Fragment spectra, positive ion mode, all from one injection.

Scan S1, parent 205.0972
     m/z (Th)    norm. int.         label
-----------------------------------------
      189.074           151
      188.070           999  C11H10NO2+
      170.060            40    C11H8NO+
      159.091            77   C10H11N2+
      147.063            75
      146.060           672     C9H8NO+
      144.081           114    C10H10N+
      132.081            41     C9H10N+
      118.065            75      C8H8N+
Identity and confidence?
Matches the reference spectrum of Tryptophan. Formula C11H12N2O2, ion [M+H]+, structure NC(Cc1c[nH]c2ccccc12)C(=O)O. The isomer O=C(O)CNCc1c[nH]c2ccccc12 fits about as well. Belongs to Organoheterocyclic compounds > Indoles and derivatives. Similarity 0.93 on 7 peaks. Observed at 67 s.

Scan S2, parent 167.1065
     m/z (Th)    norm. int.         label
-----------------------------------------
      167.106           311 C10H15O2+ precursor
      151.075           339    C9H11O2+
      149.096           209
      149.060           267
      141.055           200
      125.096           216
      125.060           999     C7H9O2+
      123.081           425
      121.101           194
      121.065           170      C8H9O+
      111.081           244     C7H11O+
      109.065           848      C7H9O+
      107.086           436      C8H11+
      105.070           166       C8H9+
       97.065           262      C6H9O+
       95.086           281      C7H11+
       95.050           225      C6H7O+
       93.070           216       C7H9+
       85.065           232      C5H9O+
       84.960           289
       81.070           332       C6H9+
       79.055           215       C6H7+
What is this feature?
The ion is C10H15O2+. Observed at 64 s.

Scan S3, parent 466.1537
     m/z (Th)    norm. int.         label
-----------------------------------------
      447.355            58
      277.989            45
      262.964            23
      259.085            20
      188.071            83  C11H10NO2+
      169.052            21
      156.039            52
      155.034           738     C7H7O4+
      150.076           196   C5H12NO4+
      145.049           106     C6H9O4+
      137.061            67
      137.023           202     C7H5O3+
      134.054            24
      133.050           909     C5H9O4+
      127.039            79     C6H7O3+
      123.046            47
      116.043            74
      115.039           999     C5H7O3+
       97.029           587     C5H5O2+
       87.045           509     C4H7O2+
       85.029           300     C4H5O2+
What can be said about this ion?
Ion C18H28NO13+, likely [M+NH4]+ of C18H24O13; structure open. Observed at 65 s.
Chance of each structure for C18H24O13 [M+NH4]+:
  O=C(OC1OC(COC2OCC(O)(CO)C2O)C(O)C(O)C1O)c1ccc(O)c(O)c1 (0.13)
  O=C(O)c1ccc(O)c(OC2OC(COC3OCC(O)(CO)C3O)C(O)C(O)C2O)c1 (in silico) (0.04)
  O=C(O)c1ccc(OC2OC(COC3OCC(O)(CO)C3O)C(O)C(O)C2O)c(O)c1 (in silico) (0.04)
  none of these (0.79)

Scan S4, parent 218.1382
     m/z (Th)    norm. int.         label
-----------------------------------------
      194.943           365
      185.081           271
      183.101           999   C10H15O3+
      183.065           569
      172.133           272   C9H18NO2+
      165.091           471   C10H13O2+
      155.109           287
      154.123           278    C9H16NO+
      147.082           272
      141.091           280    C8H13O2+
      139.075           382    C8H11O2+
      137.060           297     C8H9O2+
      125.060           984     C7H9O2+
      123.081           862
      119.086           389      C9H11+
      109.066           313
       97.065           523      C6H9O+
       95.086           428      C7H11+
       95.050           516      C6H7O+
       93.071           265       C7H9+
       87.045           277     C4H7O2+
       81.070           315       C6H9+
What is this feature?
The ion is C10H20NO4+. Observed at 79 s.

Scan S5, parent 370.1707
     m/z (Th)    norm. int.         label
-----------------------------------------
      307.103            95   C12H19O9+
      289.096            43
      271.085            54
      238.094           199
      231.035            36
      213.110            69
      192.054            47
      187.060            66    C8H11O5+
      173.092            76
      164.059            53
      163.060           528    C6H11O5+
      146.054            44
      145.050           612     C6H9O4+
      140.070            44
      128.042            72
      127.039           999     C6H7O3+
      114.093            50
      109.029            90     C6H5O2+
      103.039           713     C4H7O3+
       99.045           120     C5H7O2+
       97.029           149     C5H5O2+
       85.029           563     C4H5O2+
Best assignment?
Ion C14H28NO10+, likely [M+NH4]+ of C14H24O10; structure open. Class: Saccharolipids. Observed at 71 s.
Chance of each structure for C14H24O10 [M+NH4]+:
  CCOC1OC(COC(=O)CC(C)(O)CC(=O)O)C(O)C(O)C1O (0.23)
  CCOC1OC(CO)C(OC(=O)CC(C)(O)CC(=O)O)C(O)C1O (0.07)
  none of these (0.70)

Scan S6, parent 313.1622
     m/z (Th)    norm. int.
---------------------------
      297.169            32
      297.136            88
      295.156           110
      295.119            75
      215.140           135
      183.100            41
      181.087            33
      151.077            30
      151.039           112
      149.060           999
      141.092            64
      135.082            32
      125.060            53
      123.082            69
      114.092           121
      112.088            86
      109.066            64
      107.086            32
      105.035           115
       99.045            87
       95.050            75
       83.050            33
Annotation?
No annotation. Observed at 75 s.

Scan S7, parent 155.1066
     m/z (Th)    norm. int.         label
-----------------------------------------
      155.106           983 C9H15O2+ precursor
      140.047           310
      139.075           296    C8H11O2+
      137.096           203     C9H13O+
      137.060           152
      137.023           168
      131.974           162
      128.143           265
      114.092           857
      113.964           345
      111.081           451     C7H11O+
      111.044           163     C6H7O2+
      109.101           210      C8H13+
      109.065           425      C7H9O+
       99.044           509     C5H7O2+
       97.065           999      C6H9O+
       95.086           445      C7H11+
       95.050           629      C6H7O+
       93.070           284       C7H9+
       85.065           192      C5H9O+
       81.070           243       C6H9+
       79.055           135       C6H7+
What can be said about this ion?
The ion is C9H15O2+. Observed at 66 s.

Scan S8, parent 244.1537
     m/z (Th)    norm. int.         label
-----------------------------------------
      211.096           175
      209.117           269   C12H17O3+
      207.138           204
      169.086           344    C9H13O3+
      167.107           266   C10H15O2+
      153.091           373
      151.075           996    C9H11O2+
      149.096           570
      139.075           163    C8H11O2+
      127.075           189    C7H11O2+
      125.060           186     C7H9O2+
      123.081           298
      121.102           189
      111.044           214     C6H7O2+
      109.065           664      C7H9O+
      107.086           214      C8H11+
      104.107           185
       99.044           323     C5H7O2+
       97.065           197      C6H9O+
       96.053           169
       95.086           247      C7H11+
       95.050           999      C6H7O+
Identity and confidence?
Ion C12H22NO4+, likely [M+NH4]+ of C12H18O4; structure open. Observed at 86 s.

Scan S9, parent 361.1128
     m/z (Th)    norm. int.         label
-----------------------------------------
      245.074            38
      230.107           332
      217.074            57
      215.036            63
      200.064           118
      199.060           999    C9H11O5+
      199.034            35
      193.052            41
      181.049           283     C9H9O4+
      173.083            37
      156.076            65
      155.070           849    C8H11O3+
      145.049            67     C6H9O4+
      143.108            45
      141.050            66
      140.047           820    C7H8O3+•
      127.040            49
      123.044           230     C7H7O2+
      119.083            30
       97.029            46     C5H5O2+
       95.050           140      C6H7O+
       85.029           123     C4H5O2+
What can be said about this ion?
Ion C15H21O10+, likely [M+H]+ of C15H20O10; structure open. Class: Tannins. Observed at 63 s.
Chance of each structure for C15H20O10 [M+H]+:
  Benzoic acid + 1O, 2MeO, O-Hex, COc1cc(C(=O)OC2OC(CO)C(O)C(O)C2O)cc(OC)c1O (0.29)
  Glucosyringic acid, COc1cc(C(=O)O)cc(OC)c1OC1OC(CO)C(O)C(O)C1O (0.13)
  none of these (0.58)

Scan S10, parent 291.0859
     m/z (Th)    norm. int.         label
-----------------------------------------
      291.086            68 C15H15O6+ precursor
      239.127            30
      239.093            26
      207.065            93   C11H11O4+
      183.102            29
      179.070            36   C10H11O3+
      169.050            24     C8H9O4+
      166.060            23
      165.055           175     C9H9O3+
      161.059            47    C10H9O2+
      151.039            31     C8H7O3+
      147.044           172     C9H7O2+
      140.042            91
      139.039           999     C7H7O3+
      125.096            24
      124.048            47
      123.082            22
      123.044           521     C7H7O2+
      119.049            24      C8H7O+
      109.066            22
       99.045            21
       95.050            62      C6H7O+
What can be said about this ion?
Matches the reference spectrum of epicatechin. Formula C15H14O6, ion [M+H]+, structure Oc1cc(O)c2c(c1)OC(c1ccc(O)c(O)c1)C(O)C2. Alternative with the same formula: 3`,4,4`,5,7-Pentahydroxyflavan (Oc1cc(O)c2c(c1)OC(c1ccc(O)c(O)c1)CC2O). (Flavonoids). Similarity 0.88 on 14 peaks. Observed at 61 s.

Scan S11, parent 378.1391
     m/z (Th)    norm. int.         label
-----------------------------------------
      200.063           129
      199.060           999    C9H11O5+
      181.049           104     C9H9O4+
      180.087            54   C6H14NO5+
      173.081            24
      167.034            21
      156.074            70
      155.070           630    C8H11O3+
      145.049            40
      141.050            40
      140.047           482    C7H8O3+•
      127.039            33
      123.044           147     C7H7O2+
       97.029            36
       95.050            60      C6H7O+
       85.029           109     C4H5O2+
Identity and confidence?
Glucosyringic acid, COc1cc(C(=O)O)cc(OC)c1OC1OC(CO)C(O)C(O)C1O or a close isomer (C15H20O10, [M+NH4]+). Class: Tannins. Observed at 59 s.
Chance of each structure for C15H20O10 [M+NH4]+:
  Glucosyringic acid, COc1cc(C(=O)O)cc(OC)c1OC1OC(CO)C(O)C(O)C1O (0.40)
  Benzoic acid + 1O, 2MeO, O-Hex, COc1cc(C(=O)OC2OC(CO)C(O)C(O)C2O)cc(OC)c1O (0.12)
  none of these (0.48)

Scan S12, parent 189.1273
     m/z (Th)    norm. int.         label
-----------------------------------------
      189.127           524 C13H17O+ precursor
      173.081           203
      172.120            80
      171.117           454     C13H15+
      167.977           113
      156.093           181    C12H12+•
      155.070            83
      148.120           144
      147.117           999     C11H15+
      146.060            59
      145.101           201     C11H13+
      144.982            86
      143.086            66     C11H11+
      139.982            59
      137.060           171
      131.086            99     C10H11+
      127.075           100
      121.966           716
      119.086           100      C9H11+
      109.065            67      C7H9O+
      105.070           212       C8H9+
       81.070            57       C6H9+
What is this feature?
The ion is C13H17O+. Observed at 71 s.

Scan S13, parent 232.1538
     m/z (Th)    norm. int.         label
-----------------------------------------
      232.157           239
      215.091           509
      199.096           377
      197.081           624
      181.086           361
      179.106           356   C11H15O2+
      179.070           410
      172.133           245   C9H18NO2+
      169.086           252    C9H13O3+
      155.070           507    C8H11O3+
      153.091           234
      151.075           419    C9H11O2+
      137.060           403     C8H9O2+
      127.075           471    C7H11O2+
      117.055           268     C5H9O3+
      113.060           999     C6H9O2+
      111.081           629     C7H11O+
      109.065           467      C7H9O+
       99.045           430     C5H7O2+
       97.065           272      C6H9O+
       95.050           906      C6H7O+
       81.070           268       C6H9+
Annotation?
The ion is C11H22NO4+. Observed at 81 s.

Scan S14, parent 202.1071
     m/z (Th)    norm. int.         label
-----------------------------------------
      202.107           113 C9H16NO4+ precursor
      185.081           723    C9H13O4+
      184.100           134
      171.085           253
      169.086           154
      167.107           141
      167.070           494    C9H11O3+
      155.107           147
      149.060           219     C9H9O2+
      139.075           350    C8H11O2+
      125.096           170
      125.060           999     C7H9O2+
      123.080           121
      121.065           216      C8H9O+
      113.096           122     C7H13O+
      111.081           123     C7H11O+
      109.065           276      C7H9O+
      104.071           113
       99.044           441     C5H7O2+
       97.065           212      C6H9O+
       86.061           347
       83.050           125      C5H7O+
What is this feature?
The ion is C9H16NO4+. Observed at 61 s.

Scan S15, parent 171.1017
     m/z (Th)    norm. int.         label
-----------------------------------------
      155.070           142    C8H11O3+
      153.091           898
      148.977           270
      137.060           340     C8H9O2+
      127.075           256    C7H11O2+
      125.096           601
      125.060           179     C7H9O2+
      115.050           138
      113.060           580     C6H9O2+
      111.081           222     C7H11O+
      111.044           264     C6H7O2+
      109.101           262      C8H13+
      109.065           402      C7H9O+
      107.086           999      C8H11+
       97.065           205      C6H9O+
       95.050           207      C6H7O+
       93.070           212       C7H9+
       89.071           413
       87.056           212
       85.065           180      C5H9O+
       83.086           158      C6H11+
       81.070           275       C6H9+
What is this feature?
The ion is C9H15O3+. Observed at 73 s.

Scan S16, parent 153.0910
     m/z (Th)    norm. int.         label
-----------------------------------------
      153.091           238
      137.060           190     C8H9O2+
      135.080           157
      131.974           337
      125.096           209
      125.060           197     C7H9O2+
      113.964           671
      111.081           259     C7H11O+
      111.044           448     C6H7O2+
      109.101           206      C8H13+
      109.065           597      C7H9O+
      107.086           999      C8H11+
      107.049           176      C7H7O+
       99.044           233     C5H7O2+
       97.065           372      C6H9O+
       95.086           257      C7H11+
       95.050           844      C6H7O+
       93.070           355       C7H9+
       91.055           160       C7H7+
       83.050           139      C5H7O+
       81.070           414       C6H9+
       79.055           239       C6H7+
What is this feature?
The ion is C9H13O2+. Possibly an in-source product of S15. Observed at 74 s.

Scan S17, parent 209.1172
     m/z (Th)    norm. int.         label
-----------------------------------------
      209.120           199
      191.109           239
      167.070           184    C9H11O3+
      156.110           216
      155.106           956    C9H15O2+
      153.091           336
      151.075           934    C9H11O2+
      149.096           448
      149.060           459     C9H9O2+
      147.080           249    C10H11O+
      135.080           211
      131.085           186     C10H11+
      123.081           325
      121.101           185
      111.081           239     C7H11O+
      109.065           999      C7H9O+
      107.086           228      C8H11+
       99.044           395     C5H7O2+
       96.045           198
       95.086           224      C7H11+
       95.050           358      C6H7O+
       93.070           210       C7H9+
Identity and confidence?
The ion is C12H17O3+. Observed at 83 s.

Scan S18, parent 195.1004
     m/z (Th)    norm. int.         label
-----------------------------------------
      195.101           999 C11H15O3+ precursor
      179.106           143
      179.070           134   C10H11O3+
      177.091           312   C11H13O2+
      153.091           153
      151.112           126    C10H15O+
      151.075           158    C9H11O2+
      149.096           346
      137.060           282     C8H9O2+
      135.080           300
      135.044           152     C8H7O2+
      133.101           129
      131.085           195     C10H11+
      123.081           104
      109.065           286      C7H9O+
      107.086           373      C8H11+
      107.049           103      C7H7O+
       97.065           108      C6H9O+
       95.050           167      C6H7O+
       93.070           145       C7H9+
       89.060           141
       83.050           165      C5H7O+
Identity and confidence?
The ion is C11H15O3+. Observed at 83 s.

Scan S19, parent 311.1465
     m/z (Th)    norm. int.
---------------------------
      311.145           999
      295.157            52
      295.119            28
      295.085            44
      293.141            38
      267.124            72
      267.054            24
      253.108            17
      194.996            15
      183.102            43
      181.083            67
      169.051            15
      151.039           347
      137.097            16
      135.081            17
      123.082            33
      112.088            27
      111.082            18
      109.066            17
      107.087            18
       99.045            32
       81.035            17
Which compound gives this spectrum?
Unassigned. Observed at 77 s.

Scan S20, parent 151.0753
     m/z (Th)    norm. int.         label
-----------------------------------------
      151.075           720 C9H11O2+ precursor
      135.080           131
      133.065           877      C9H9O+
      128.019           187
      125.096           125
      125.060           405     C7H9O2+
      123.965           682
      123.081           702
      115.054           117       C9H7+
      111.081           165
      111.044           521     C6H7O2+
      109.065           853      C7H9O+
      107.086           555      C8H11+
      107.049           309      C7H7O+
      105.070           999       C8H9+
       95.086           490      C7H11+
       95.050           803      C6H7O+
       93.070           484       C7H9+
       91.055           209       C7H7+
       81.070           296       C6H9+
       81.034           217      C5H5O+
       79.055           325       C6H7+
Which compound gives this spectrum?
The ion is C9H11O2+. Possibly an in-source product of S18. Observed at 79 s.

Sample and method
Listed for the study as a whole: Homo sapiens, environmental samples
Acquired on: Orbitrap (Q-Exactive)
Preparation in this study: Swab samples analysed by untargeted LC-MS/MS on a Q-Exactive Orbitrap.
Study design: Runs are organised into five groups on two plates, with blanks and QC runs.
Material: swab
